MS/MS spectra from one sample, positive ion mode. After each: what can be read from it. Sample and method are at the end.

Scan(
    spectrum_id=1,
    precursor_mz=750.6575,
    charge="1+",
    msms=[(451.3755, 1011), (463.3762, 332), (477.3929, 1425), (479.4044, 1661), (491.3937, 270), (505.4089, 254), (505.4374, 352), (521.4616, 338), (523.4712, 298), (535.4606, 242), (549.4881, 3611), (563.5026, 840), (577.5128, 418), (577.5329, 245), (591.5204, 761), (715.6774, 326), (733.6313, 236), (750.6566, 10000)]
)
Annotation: Composition C46H88NO6+; not identified further. Class: Glycerolipids. Observed at 575 s.
Peaks:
463.3762: C29H51O4+
477.3929: C30H53O4+
521.4616: C33H61O4+
523.4712: C33H63O4+
549.4881: C35H65O4+
563.5026: C36H67O4+
733.6313: C46H85O6+ loss of NH3
750.6566: C46H88NO6+ (precursor)

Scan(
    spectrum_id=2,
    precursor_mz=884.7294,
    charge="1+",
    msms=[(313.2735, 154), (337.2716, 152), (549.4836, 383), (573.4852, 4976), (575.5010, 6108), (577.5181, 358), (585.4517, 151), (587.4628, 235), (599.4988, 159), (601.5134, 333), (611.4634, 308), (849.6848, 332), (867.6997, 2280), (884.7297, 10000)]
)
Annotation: Composition C55H98NO7+; not identified further. Observed at 578 s.
Peaks:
573.4852: C37H65O4+
575.5010: C37H67O4+
577.5181: C37H69O4+
884.7297: C55H98NO7+ (precursor)

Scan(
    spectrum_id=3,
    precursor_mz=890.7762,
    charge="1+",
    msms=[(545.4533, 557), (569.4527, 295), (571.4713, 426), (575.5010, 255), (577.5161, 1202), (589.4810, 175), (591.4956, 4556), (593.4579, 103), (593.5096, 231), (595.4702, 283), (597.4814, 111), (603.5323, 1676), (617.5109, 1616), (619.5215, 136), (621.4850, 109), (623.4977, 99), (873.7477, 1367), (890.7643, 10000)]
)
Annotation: Composition C55H104NO7+; not identified further. Observed at 578 s.
Peaks:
545.4533: C35H61O4+
575.5010: C37H67O4+
577.5161: C37H69O4+
591.4956: C37H67O5+
603.5323: C39H71O4+
617.5109: C39H69O5+

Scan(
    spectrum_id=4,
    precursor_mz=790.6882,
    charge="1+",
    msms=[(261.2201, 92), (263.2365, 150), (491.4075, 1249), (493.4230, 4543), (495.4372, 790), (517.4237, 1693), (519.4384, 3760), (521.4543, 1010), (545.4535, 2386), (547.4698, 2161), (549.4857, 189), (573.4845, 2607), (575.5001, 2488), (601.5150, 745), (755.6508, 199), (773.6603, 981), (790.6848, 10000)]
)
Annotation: Formula only (level 4): ion C49H92NO6+; adduct uncertain. Observed at 581 s.
Peaks:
491.4075: C31H55O4+
493.4230: C31H57O4+
517.4237: C33H57O4+
519.4384: C33H59O4+
521.4543: C33H61O4+
545.4535: C35H61O4+
547.4698: C35H63O4+
549.4857: C35H65O4+
573.4845: C37H65O4+
755.6508: C49H87O5+ loss of H2O + NH3
790.6848: C49H92NO6+ (precursor)

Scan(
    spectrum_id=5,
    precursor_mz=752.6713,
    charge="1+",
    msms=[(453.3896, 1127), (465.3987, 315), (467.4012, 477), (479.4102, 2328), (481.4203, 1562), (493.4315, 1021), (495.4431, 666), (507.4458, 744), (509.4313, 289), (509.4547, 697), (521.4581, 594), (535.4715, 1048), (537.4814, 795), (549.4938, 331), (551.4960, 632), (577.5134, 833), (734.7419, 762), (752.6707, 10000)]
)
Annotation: The ion is best explained as C46H90NO6+. Observed at 585 s.
Peaks:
465.3987: C29H53O4+
479.4102: C30H55O4+
495.4431: C31H59O4+
507.4458: C32H59O4+
509.4547: C32H61O4+
521.4581: C33H61O4+
535.4715: C34H63O4+
752.6707: C46H90NO6+ (precursor)

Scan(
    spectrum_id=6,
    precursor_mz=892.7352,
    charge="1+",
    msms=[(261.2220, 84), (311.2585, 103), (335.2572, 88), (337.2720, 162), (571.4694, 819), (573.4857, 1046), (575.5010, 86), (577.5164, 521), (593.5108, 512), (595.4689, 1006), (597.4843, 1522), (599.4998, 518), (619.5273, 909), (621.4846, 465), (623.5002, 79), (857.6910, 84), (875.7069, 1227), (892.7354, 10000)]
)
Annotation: Composition C57H98NO6+; not identified further. Class: Glycerolipids. Observed at 586 s.
Peaks:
261.2220: C18H29O+
311.2585: C19H35O3+
335.2572: C21H35O3+
337.2720: C21H37O3+
571.4694: C37H63O4+
573.4857: C37H65O4+
575.5010: C37H67O4+
577.5164: C37H69O4+
593.5108: C37H69O5+
595.4689: C39H63O4+
597.4843: C39H65O4+
619.5273: C39H71O5+
621.4846: C41H65O4+
623.5002: C41H67O4+
892.7354: C57H98NO6+ (precursor)

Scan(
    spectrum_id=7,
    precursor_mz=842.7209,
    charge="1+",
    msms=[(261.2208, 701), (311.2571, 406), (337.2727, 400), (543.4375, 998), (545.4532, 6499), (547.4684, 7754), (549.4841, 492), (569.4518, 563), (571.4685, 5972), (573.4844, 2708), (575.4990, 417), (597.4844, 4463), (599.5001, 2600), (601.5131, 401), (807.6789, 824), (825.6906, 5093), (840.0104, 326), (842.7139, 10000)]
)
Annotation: The ion is best explained as C53H96NO6+. Observed at 589 s.
Peaks:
261.2208: C18H29O+
311.2571: C19H35O3+
337.2727: C21H37O3+
597.4844: C39H65O4+
599.5001: C39H67O4+

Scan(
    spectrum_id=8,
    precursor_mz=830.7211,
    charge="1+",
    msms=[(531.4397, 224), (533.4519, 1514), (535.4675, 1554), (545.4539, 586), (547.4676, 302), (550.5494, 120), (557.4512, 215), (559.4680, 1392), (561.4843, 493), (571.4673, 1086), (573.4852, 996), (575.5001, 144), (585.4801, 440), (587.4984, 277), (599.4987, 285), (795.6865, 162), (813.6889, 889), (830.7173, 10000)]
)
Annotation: The ion is best explained as C52H96NO6+. Observed at 593 s.
Peaks:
531.4397: C34H59O4+
545.4539: C35H61O4+
573.4852: C37H65O4+
575.5001: C37H67O4+
795.6865: C52H91O5+ loss of H2O + NH3
830.7173: C52H96NO6+ (precursor)

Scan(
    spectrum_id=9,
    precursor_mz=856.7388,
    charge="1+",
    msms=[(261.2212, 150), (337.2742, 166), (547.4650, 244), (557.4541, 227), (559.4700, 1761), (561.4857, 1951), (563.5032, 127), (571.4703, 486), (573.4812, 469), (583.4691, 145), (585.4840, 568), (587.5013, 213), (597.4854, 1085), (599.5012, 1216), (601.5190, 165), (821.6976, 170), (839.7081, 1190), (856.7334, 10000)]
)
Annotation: Composition C54H98NO6+; not identified further. Class: Glycerolipids. Observed at 598 s.
Peaks:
261.2212: C18H29O+
337.2742: C21H37O3+
557.4541: C36H61O4+
559.4700: C36H63O4+
561.4857: C36H65O4+
563.5032: C36H67O4+
571.4703: C37H63O4+
583.4691: C38H63O4+
587.5013: C38H67O4+
597.4854: C39H65O4+
599.5012: C39H67O4+
601.5190: C39H69O4+
821.6976: C54H93O5+ loss of H2O + NH3
839.7081: C54H95O6+ loss of NH3
856.7334: C54H98NO6+ (precursor)

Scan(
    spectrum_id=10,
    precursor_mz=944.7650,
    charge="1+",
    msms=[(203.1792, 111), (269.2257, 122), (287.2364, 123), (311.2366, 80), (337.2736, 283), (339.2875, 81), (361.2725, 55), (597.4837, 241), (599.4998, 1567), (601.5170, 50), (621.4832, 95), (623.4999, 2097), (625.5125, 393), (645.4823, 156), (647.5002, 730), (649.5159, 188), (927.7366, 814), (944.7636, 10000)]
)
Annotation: The ion is best explained as C61H102NO6+. Observed at 599 s.
Peaks:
203.1792: C15H23+
269.2257: C20H29+
287.2364: C20H31O+
337.2736: C21H37O3+
623.4999: C41H67O4+
647.5002: C43H67O4+
649.5159: C43H69O4+
944.7636: C61H102NO6+ (precursor)

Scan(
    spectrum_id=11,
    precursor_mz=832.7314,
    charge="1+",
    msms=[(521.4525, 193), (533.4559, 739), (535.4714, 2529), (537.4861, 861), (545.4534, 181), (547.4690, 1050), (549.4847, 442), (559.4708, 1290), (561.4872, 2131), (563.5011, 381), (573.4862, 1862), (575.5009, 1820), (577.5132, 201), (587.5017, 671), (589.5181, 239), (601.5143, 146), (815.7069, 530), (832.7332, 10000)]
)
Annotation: Level 4: C52H98NO6+. Observed at 608 s.
Peaks:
533.4559: C34H61O4+
535.4714: C34H63O4+
537.4861: C34H65O4+
545.4534: C35H61O4+
547.4690: C35H63O4+
549.4847: C35H65O4+
559.4708: C36H63O4+
561.4872: C36H65O4+
563.5011: C36H67O4+
573.4862: C37H65O4+
575.5009: C37H67O4+
587.5017: C38H67O4+
589.5181: C38H69O4+
832.7332: C52H98NO6+ (precursor)

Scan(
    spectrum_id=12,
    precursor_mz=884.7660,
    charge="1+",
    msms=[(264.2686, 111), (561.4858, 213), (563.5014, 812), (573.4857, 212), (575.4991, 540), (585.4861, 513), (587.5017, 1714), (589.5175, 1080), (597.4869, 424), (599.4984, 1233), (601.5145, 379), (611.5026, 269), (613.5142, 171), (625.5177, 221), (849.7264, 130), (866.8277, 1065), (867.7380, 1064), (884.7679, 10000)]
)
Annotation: Composition C56H102NO6+; not identified further. Class: Glycerolipids. Observed at 614 s.
Peaks:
264.2686: C18H34N+
561.4858: C36H65O4+
563.5014: C36H67O4+
573.4857: C37H65O4+
585.4861: C38H65O4+
587.5017: C38H67O4+
589.5175: C38H69O4+
597.4869: C39H65O4+
611.5026: C40H67O4+
625.5177: C41H69O4+
884.7679: C56H102NO6+ (precursor)

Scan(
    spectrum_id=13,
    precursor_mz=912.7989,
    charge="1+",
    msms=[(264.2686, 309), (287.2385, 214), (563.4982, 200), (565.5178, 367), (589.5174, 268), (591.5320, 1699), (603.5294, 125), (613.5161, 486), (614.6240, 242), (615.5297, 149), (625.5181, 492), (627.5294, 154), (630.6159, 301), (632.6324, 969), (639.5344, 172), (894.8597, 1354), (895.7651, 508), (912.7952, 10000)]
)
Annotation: The ion is best explained as C58H106NO6+. Observed at 635 s.
Peaks:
264.2686: C18H34N+
287.2385: C20H31O+
565.5178: C36H69O4+
589.5174: C38H69O4+
591.5320: C38H71O4+
613.5161: C40H69O4+
614.6240: C42H80NO+
625.5181: C41H69O4+
630.6159: C42H80NO2+
632.6324: C42H82NO2+
639.5344: C42H71O4+
912.7952: C58H106NO6+ (precursor)

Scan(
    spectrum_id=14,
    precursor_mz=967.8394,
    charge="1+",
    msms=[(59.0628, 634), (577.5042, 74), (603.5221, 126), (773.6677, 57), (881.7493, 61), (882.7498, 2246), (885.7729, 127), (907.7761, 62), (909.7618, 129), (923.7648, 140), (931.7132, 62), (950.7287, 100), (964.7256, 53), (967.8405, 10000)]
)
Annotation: Composition C61H111N2O6+; not identified further. Another ion of the same compound would help confirm this. Observed at 637 s.
Peaks:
882.7498: C56H100NO6+ loss of C5H11N
909.7618: C57H101N2O6+ loss of C4H10
967.8405: C61H111N2O6+ (precursor)

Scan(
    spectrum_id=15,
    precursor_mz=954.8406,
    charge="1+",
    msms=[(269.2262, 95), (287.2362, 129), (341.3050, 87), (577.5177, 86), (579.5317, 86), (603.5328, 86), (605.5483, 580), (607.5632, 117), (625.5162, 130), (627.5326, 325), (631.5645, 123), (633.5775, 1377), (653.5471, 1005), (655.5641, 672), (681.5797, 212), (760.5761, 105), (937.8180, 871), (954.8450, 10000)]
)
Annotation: [M+NH4]+ of TG 58:5, C61H108O6 (rule-based lipid annotation). Observed at 652 s.
Peaks:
269.2262: C20H29+
287.2362: C20H31O+
341.3050: C21H41O3+
577.5177: C37H69O4+
579.5317: C37H71O4+
603.5328: C39H71O4+
605.5483: C39H73O4+
607.5632: C39H75O4+
625.5162: C41H69O4+
627.5326: C41H71O4+
631.5645: C41H75O4+
653.5471: C43H73O4+
655.5641: C43H75O4+
681.5797: C45H77O4+
937.8180: C61H109O6+ loss of NH3
954.8450: C61H112NO6+ (precursor)

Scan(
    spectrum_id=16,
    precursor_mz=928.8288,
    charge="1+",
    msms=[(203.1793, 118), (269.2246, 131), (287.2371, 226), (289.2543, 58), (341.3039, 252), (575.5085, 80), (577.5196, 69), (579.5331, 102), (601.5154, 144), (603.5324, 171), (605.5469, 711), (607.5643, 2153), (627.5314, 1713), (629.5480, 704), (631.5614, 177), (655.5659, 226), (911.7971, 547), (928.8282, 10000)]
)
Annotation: Composition C59H110NO6+; not identified further. Class: Glycerolipids. Observed at 654 s.
Peaks:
203.1793: C15H23+
287.2371: C20H31O+
341.3039: C21H41O3+
579.5331: C37H71O4+
603.5324: C39H71O4+
605.5469: C39H73O4+
607.5643: C39H75O4+
627.5314: C41H71O4+
629.5480: C41H73O4+
655.5659: C43H75O4+
928.8282: C59H110NO6+ (precursor)

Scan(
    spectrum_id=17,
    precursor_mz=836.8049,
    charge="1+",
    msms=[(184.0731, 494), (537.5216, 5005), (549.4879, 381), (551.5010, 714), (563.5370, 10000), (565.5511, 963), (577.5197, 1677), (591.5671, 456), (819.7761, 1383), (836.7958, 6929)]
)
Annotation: [M+NH4]+ of TG O-50:1, C53H102O5; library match, given at the level the spectrum supports. Compound class: ether triacylglycerol. Observed at 663 s.
Peaks:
537.5216: C35H69O3+
551.5010: C35H67O4+
563.5370: C37H71O3+

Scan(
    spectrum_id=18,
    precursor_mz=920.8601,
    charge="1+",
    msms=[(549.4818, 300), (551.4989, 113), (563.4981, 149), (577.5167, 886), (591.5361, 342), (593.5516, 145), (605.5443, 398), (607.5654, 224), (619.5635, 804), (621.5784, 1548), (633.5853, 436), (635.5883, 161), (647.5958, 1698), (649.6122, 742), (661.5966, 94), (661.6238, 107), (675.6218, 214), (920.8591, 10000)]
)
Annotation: Composition C58H114NO6+; not identified further. Class: Glycerolipids. Observed at 672 s.
Peaks:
577.5167: C37H69O4+
591.5361: C38H71O4+
593.5516: C38H73O4+
607.5654: C39H75O4+
619.5635: C40H75O4+
621.5784: C40H77O4+
633.5853: C41H77O4+
647.5958: C42H79O4+
649.6122: C42H81O4+
920.8591: C58H114NO6+ (precursor)

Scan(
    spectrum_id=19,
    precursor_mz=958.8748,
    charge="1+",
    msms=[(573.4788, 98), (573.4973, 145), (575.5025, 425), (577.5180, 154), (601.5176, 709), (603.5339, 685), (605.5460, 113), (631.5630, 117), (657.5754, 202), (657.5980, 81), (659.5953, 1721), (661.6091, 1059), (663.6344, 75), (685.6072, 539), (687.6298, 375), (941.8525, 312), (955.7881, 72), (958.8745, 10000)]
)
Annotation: Composition C61H116NO6+; not identified further. Class: Glycerolipids. Observed at 673 s.
Peaks:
575.5025: C37H67O4+
577.5180: C37H69O4+
601.5176: C39H69O4+
603.5339: C39H71O4+
631.5630: C41H75O4+
659.5953: C43H79O4+
663.6344: C43H83O4+
687.6298: C45H83O4+
941.8525: C61H113O6+ loss of NH3
958.8745: C61H116NO6+ (precursor)

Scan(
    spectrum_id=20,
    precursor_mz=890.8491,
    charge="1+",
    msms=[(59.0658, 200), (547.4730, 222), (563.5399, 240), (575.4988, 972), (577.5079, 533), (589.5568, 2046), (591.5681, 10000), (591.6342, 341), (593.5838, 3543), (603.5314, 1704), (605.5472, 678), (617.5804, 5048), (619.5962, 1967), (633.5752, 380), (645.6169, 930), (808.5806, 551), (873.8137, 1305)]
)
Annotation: Composition C57H112NO5+; not identified further. Class: Glycerolipids. Observed at 678 s.
Peaks:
589.5568: C39H73O3+
591.5681: C39H75O3+
593.5838: C39H77O3+
605.5472: C39H73O4+
645.6169: C43H81O3+

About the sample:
Species: Homo sapiens
Sample metadata: method: positive mode; treatment: before aromatase inhibitor therapy; material: serum; clinical group: stopped therapy within 6 months due to arthralgia; time: baseline
Title: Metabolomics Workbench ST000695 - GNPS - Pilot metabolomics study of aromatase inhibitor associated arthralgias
Tags: Metabolomics Workbench, ST000695, MS analysis
